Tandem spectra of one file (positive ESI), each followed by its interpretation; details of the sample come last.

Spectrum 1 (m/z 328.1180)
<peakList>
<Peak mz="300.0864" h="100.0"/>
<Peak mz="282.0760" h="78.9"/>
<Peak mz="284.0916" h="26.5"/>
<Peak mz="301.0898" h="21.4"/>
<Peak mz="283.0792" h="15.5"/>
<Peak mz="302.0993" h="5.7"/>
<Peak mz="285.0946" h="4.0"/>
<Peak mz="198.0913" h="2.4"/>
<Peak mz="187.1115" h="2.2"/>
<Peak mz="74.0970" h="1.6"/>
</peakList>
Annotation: Ion formula probably C18H18NO5+. Estimated probability 0.77. Retention 5.4 min.
Peak formulas, by exact mass: 282.0760: C16H12NO4+; 284.0916: C16H14NO4+; 300.0864: C16H14NO5+

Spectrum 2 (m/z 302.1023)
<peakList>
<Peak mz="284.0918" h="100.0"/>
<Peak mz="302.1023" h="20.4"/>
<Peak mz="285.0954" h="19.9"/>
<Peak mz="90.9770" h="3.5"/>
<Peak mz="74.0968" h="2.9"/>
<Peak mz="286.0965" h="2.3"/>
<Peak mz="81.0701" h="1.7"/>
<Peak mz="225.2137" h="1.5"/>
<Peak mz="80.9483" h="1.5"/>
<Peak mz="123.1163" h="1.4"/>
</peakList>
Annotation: Ion C16H16NO5+, likely [M+H]+ of C16H15NO5; structure open. Estimated probability 0.96. Retention 5.4 min.
Peak formulas, by exact mass: 284.0918: C16H14NO4+; 302.1023: precursor

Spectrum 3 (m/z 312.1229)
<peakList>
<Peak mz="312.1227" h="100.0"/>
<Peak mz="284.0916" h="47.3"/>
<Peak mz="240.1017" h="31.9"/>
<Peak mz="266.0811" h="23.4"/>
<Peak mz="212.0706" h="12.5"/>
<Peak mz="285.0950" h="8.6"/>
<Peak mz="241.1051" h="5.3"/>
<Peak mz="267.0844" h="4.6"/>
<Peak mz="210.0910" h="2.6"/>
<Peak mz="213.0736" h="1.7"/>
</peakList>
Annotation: Composition C18H18NO4+; not identified further. Estimated probability 1.00. Retention 5.4 min.
Peak formulas, by exact mass: 210.0910: C14H12NO+; 212.0706: C13H10NO2+; 240.1017: C15H14NO2+; 266.0811: C16H12NO3+; 284.0916: C16H14NO4+; 312.1227: precursor

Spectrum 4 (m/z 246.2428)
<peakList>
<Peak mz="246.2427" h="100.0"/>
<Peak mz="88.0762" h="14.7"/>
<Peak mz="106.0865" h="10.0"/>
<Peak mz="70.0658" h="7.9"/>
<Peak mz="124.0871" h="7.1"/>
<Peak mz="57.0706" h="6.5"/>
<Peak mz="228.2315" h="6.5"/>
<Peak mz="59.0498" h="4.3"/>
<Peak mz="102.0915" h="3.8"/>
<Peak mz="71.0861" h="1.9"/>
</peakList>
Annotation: Composition C14H32NO2+; not identified further. Estimated probability 1.00. Retention 5.4 min.
Peak formulas, by exact mass: 57.0706: C4H9+; 59.0498: C3H7O+; 71.0861: C5H11+; 246.2427: precursor

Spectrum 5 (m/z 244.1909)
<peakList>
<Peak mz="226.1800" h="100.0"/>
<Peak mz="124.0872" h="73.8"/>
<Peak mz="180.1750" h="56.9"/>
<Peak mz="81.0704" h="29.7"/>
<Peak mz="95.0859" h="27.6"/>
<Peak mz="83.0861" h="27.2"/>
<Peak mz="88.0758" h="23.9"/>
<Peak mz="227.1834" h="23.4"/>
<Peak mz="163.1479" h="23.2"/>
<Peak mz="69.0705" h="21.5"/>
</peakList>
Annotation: Composition C13H26NO3+; not identified further. Estimated probability 0.99. Retention 5.5 min.
Peak formulas, by exact mass: 69.0705: C5H9+; 81.0704: C6H9+; 83.0861: C6H11+; 95.0859: C7H11+; 163.1479: C12H19+; 180.1750: C12H22N+; 226.1800: C13H24NO2+

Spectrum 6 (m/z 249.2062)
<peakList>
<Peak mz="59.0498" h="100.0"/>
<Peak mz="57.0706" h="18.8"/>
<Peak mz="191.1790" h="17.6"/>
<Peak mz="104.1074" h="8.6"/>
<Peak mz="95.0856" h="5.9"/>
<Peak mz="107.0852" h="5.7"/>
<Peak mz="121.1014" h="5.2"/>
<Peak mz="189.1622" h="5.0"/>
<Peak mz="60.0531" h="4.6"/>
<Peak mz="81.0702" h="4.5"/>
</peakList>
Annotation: Ion C13H29O4+, likely [M+H]+ of C13H28O4; structure open. Class: Organooxygen compounds. Estimated probability 0.94. Retention 5.5 min.
Possible structures for C13H28O4 [M+H]+ (probability): 2-[2-(2-butoxypropoxy)propoxy]propan-1-ol, CCCCOC(C)COC(C)COC(C)CO: 0.06; 3-[3-(3-butoxypropoxy)propoxy]propan-1-ol, CCCCOCCCOCCCOCCCO: 0.06; not listed: 0.88
Peak formulas, by exact mass: 57.0706: C4H9+; 59.0498: C3H7O+; 81.0702: C6H9+; 95.0856: C7H11+; 107.0852: C8H11+; 121.1014: C9H13+

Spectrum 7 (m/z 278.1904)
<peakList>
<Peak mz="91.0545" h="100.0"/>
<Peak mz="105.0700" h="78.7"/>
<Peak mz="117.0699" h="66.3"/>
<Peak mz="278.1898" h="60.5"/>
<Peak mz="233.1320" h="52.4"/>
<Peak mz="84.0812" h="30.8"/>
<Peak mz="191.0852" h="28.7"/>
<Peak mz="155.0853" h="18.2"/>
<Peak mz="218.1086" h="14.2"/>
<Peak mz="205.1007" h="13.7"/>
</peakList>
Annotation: Composition C20H24N+; not identified further. Class: Dibenzocycloheptenes. Estimated probability 1.00. Retention 5.5 min.
Peak formulas, by exact mass: 84.0812: C5H10N+; 91.0545: C7H7+; 105.0700: C8H9+; 117.0699: C9H9+; 155.0853: C12H11+; 191.0852: C15H11+; 205.1007: C16H13+; 218.1086: C17H14+•; 233.1320: C18H17+; 278.1898: precursor

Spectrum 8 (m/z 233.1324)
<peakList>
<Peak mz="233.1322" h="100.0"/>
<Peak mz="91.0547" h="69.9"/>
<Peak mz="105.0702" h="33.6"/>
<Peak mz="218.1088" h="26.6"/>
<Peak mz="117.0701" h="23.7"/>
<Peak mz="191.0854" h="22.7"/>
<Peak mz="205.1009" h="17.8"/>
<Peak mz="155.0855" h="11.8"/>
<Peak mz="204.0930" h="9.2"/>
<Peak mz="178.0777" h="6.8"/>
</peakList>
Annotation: Composition C18H17+; not identified further. Estimated probability 1.00. Retention 5.6 min.
Peak formulas, by exact mass: 91.0547: C7H7+; 105.0702: C8H9+; 117.0701: C9H9+; 155.0855: C12H11+; 191.0854: C15H11+; 204.0930: C16H12+•; 205.1009: C16H13+; 218.1088: C17H14+•; 233.1322: precursor

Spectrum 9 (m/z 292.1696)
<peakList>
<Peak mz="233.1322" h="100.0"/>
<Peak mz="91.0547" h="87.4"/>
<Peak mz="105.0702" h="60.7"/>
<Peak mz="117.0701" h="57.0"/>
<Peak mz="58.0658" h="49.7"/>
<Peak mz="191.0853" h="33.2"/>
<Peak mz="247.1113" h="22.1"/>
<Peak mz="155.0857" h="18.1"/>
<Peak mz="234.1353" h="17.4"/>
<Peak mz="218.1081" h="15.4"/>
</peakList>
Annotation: Ion C20H22NO+, likely [M+H]+ of C20H21NO; structure open. Class: Dibenzocycloheptenes. Estimated probability 0.94. Retention 5.9 min.
Possible structures for C20H21NO [M+H]+ (probability): CN(C=O)CCC=C1c2ccccc2CCc2ccccc21: 0.30; CC(=O)NCCC=C1c2ccccc2CCc2ccccc21 (in silico): 0.07; not listed: 0.63
Peak formulas, by exact mass: 58.0658: C3H8N+; 91.0547: C7H7+; 105.0702: C8H9+; 117.0701: C9H9+; 155.0857: C12H11+; 191.0853: C15H11+; 233.1322: C18H17+; 247.1113: C18H15O+

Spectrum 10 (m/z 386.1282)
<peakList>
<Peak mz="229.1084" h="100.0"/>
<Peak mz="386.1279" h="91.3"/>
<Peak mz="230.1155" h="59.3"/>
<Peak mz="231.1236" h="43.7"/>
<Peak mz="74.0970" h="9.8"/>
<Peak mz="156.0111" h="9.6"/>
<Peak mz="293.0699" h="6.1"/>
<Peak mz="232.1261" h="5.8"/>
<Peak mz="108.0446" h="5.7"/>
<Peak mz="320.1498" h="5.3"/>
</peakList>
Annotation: Ion C18H20N5O3S+, likely [M+H]+ of C18H19N5O3S; structure open. Class: Benzene and substituted derivatives. Estimated probability 0.98. Retention 5.9 min.
Possible structures for C18H19N5O3S [M+H]+ (probability): Nc1ccc(S(=O)(=O)Nc2nc3ccccc3nc2N2CCOCC2)cc1: 0.11; not listed: 0.89
Peak formulas, by exact mass: 74.0970: C4H12N+; 108.0446: C6H6NO+; 156.0111: C6H6NO2S+; 229.1084: C12H13N4O+; 231.1236: C12H15N4O+; 293.0699: C12H13N4O3S+; 386.1279: precursor

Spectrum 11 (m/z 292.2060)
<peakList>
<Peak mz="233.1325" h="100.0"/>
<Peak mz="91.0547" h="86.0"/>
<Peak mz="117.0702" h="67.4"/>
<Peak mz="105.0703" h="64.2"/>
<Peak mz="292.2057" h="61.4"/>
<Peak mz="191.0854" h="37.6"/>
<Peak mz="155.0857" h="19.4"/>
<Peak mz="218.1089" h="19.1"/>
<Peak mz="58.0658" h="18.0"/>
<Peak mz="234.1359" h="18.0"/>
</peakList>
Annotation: Ion C21H26N+, likely [M+H]+ of C21H25N; structure open. Class: Dibenzocycloheptenes. Estimated probability 0.97. Retention 5.9 min.
Possible structures (probability): CCN(C)CCC=C1c2ccccc2CCc2ccccc21 as [M+H]+: 0.44; CC(C)NCCC=C1c2ccccc2CCc2ccccc21 as [M+H]+: 0.17; C[N+](C)(C)CCC=C1c2ccccc2CCc2ccccc21 as [M]+: 0.06; not listed: 0.33
Peak formulas, by exact mass: 58.0658: C3H8N+; 91.0547: C7H7+; 105.0703: C8H9+; 117.0702: C9H9+; 155.0857: C12H11+; 191.0854: C15H11+; 218.1089: C17H14+•; 233.1325: C18H17+; 292.2057: precursor

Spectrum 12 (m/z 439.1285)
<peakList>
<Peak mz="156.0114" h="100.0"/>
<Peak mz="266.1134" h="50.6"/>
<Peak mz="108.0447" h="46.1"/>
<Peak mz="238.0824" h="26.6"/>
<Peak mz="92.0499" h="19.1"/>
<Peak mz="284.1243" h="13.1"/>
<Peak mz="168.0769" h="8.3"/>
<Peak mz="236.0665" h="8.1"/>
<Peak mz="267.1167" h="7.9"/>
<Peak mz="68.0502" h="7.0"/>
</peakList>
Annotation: Ion C18H23N4O7S+, likely [M+H]+ of C18H22N4O7S; structure open. Class: Benzene and substituted derivatives. Estimated probability 0.94. Retention 5.9 min.
Peak formulas, by exact mass: 68.0502: C4H6N+; 92.0499: C6H6N+; 108.0447: C6H6NO+; 156.0114: C6H6NO2S+; 168.0769: C7H10N3O2+; 236.0665: C10H10N3O4+; 238.0824: C10H12N3O4+; 266.1134: C12H16N3O4+; 284.1243: C12H18N3O5+

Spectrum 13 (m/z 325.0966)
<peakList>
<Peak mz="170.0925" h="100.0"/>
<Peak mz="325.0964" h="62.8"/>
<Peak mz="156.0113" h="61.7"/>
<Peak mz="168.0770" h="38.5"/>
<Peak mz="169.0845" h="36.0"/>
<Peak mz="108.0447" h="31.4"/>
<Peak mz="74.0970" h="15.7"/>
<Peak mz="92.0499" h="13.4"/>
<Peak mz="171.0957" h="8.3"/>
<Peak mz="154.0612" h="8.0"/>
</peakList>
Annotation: Ion C13H17N4O4S+, likely [M+H]+ of C13H16N4O4S; structure open. Class: Benzene and substituted derivatives. Estimated probability 0.99. Retention 6.1 min.
Possible structures for C13H16N4O4S [M+H]+ (probability): COc1cc(N(C)S(=O)(=O)c2ccc(N)cc2)nc(OC)n1: 0.24; COc1cc(OC)nc(N(C)S(=O)(=O)c2ccc(N)cc2)n1: 0.06; not listed: 0.70
Peak formulas, by exact mass: 74.0970: C4H12N+; 92.0499: C6H6N+; 108.0447: C6H6NO+; 154.0612: C6H8N3O2+; 156.0113: C6H6NO2S+; 168.0770: C7H10N3O2+; 169.0845: C7H11N3O2+•; 170.0925: C7H12N3O2+; 325.0964: precursor

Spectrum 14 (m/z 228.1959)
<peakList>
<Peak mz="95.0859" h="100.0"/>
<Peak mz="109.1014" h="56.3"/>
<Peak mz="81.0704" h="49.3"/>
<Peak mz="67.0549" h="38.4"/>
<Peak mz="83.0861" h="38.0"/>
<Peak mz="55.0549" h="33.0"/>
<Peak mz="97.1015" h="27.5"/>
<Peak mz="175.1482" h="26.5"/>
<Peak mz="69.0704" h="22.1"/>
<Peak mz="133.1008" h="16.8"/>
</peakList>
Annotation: Composition C13H26NO2+; not identified further. Estimated probability 1.00. Retention 6.2 min.
Peak formulas, by exact mass: 55.0549: C4H7+; 67.0549: C5H7+; 69.0704: C5H9+; 81.0704: C6H9+; 83.0861: C6H11+; 95.0859: C7H11+; 97.1015: C7H13+; 109.1014: C8H13+; 133.1008: C10H13+; 175.1482: C13H19+

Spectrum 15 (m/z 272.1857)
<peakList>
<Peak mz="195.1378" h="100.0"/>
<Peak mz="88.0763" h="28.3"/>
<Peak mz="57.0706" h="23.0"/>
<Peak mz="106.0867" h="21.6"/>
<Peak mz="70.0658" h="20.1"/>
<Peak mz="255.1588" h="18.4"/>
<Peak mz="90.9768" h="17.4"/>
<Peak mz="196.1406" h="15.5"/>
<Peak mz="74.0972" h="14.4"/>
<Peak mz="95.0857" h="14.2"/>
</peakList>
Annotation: Composition C14H26NO4+; not identified further. Estimated probability 0.91. Retention 6.3 min.
Possible structures for C14H22O4 [M+NH4]+ (probability): 4-octyl-3,3a,4,6a-tetrahydrofuro[2,3-c]furan-2,6-dione, CCCCCCCCC1OC(=O)C2OC(=O)CC12: 0.12; not listed: 0.88
Peak formulas, by exact mass: 57.0706: C4H9+; 70.0658: C4H8N+; 74.0972: C4H12N+; 88.0763: C4H10NO+; 95.0857: C7H11+; 106.0867: C4H12NO2+; 195.1378: C12H19O2+; 255.1588: C14H23O4+

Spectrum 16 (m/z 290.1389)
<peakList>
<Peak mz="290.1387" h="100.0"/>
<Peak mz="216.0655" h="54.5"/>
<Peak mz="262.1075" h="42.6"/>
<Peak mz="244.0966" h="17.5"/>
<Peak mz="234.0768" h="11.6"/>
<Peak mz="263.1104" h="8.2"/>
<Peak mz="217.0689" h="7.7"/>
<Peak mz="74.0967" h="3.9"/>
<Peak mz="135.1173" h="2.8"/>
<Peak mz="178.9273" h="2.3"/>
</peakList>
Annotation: Ion C16H20NO4+, likely [M+H]+ of C16H19NO4; structure open. Estimated probability 0.80. Retention 6.3 min.
Peak formulas, by exact mass: 74.0967: C4H12N+; 135.1173: C10H15+; 216.0655: C12H10NO3+; 234.0768: C12H12NO4+; 244.0966: C14H14NO3+; 262.1075: C14H16NO4+; 290.1387: precursor

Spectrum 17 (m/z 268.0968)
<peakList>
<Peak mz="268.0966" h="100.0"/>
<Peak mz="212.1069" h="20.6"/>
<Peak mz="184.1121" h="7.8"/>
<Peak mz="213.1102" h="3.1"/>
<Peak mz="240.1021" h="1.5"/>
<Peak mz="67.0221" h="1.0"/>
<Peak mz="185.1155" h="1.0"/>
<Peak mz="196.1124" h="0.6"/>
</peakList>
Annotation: Composition C16H14NO3+; not identified further. Class: Coumarins and derivatives. Estimated probability 0.99. Retention 6.4 min.
Peak formulas, by exact mass: 184.1121: C13H14N+; 212.1069: C14H14NO+; 240.1021: C15H14NO2+; 268.0966: precursor

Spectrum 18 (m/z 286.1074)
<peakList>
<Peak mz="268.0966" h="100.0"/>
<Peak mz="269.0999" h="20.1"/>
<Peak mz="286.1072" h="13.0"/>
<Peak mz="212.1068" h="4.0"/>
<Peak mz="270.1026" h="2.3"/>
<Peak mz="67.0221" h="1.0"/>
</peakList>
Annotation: Composition C16H16NO4+; not identified further. Class: Coumarins and derivatives. Estimated probability 1.00. Retention 6.4 min.
Peak formulas, by exact mass: 268.0966: C16H14NO3+; 286.1072: precursor

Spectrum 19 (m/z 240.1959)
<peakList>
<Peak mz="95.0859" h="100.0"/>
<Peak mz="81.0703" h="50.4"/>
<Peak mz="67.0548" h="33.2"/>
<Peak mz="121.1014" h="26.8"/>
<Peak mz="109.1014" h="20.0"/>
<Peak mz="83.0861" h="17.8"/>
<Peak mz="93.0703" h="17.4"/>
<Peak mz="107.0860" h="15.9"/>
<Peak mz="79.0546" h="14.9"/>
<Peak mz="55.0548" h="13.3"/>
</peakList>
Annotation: Composition C14H26NO2+; not identified further. Estimated probability 0.99. Retention 6.5 min.
Peak formulas, by exact mass: 55.0548: C4H7+; 67.0548: C5H7+; 79.0546: C6H7+; 81.0703: C6H9+; 83.0861: C6H11+; 93.0703: C7H9+; 95.0859: C7H11+; 107.0860: C8H11+; 109.1014: C8H13+; 121.1014: C9H13+

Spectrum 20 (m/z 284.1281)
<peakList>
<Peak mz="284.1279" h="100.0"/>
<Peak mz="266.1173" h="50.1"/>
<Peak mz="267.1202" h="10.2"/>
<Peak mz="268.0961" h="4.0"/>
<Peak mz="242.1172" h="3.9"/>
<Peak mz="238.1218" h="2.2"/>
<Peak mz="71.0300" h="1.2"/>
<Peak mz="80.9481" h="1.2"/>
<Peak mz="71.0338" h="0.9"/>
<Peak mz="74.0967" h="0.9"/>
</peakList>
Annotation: Ion C17H18NO3+, likely [M+H]+ of C17H17NO3; structure open. Estimated probability 0.94. Retention 6.8 min.
Possible structures for C17H17NO3 [M+H]+ (probability): Coumarin 334, CC(=O)c1cc2cc3c4c(c2oc1=O)CCCN4CCC3: 0.40; O=C1CC2c3ccccc3CCN2C2=C1C(=O)C(O)CC2: 0.11; O=C1CCC23OC=CC2C2(O)CCCc4cccc(c42)N13: 0.03; COc1ccc2c(c1)CCN1C3=C(C(=O)CC3)C(=O)CC21: 0.03; not listed: 0.43
Peak formulas, by exact mass: 242.1172: C15H16NO2+; 266.1173: C17H16NO2+; 284.1279: precursor

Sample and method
Acquired on: Q Exactive HF
Preparation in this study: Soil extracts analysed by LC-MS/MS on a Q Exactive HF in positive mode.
Run type: pooled QC
Project: Tuebingen Forest Soil Meta-Metabolome
MassIVE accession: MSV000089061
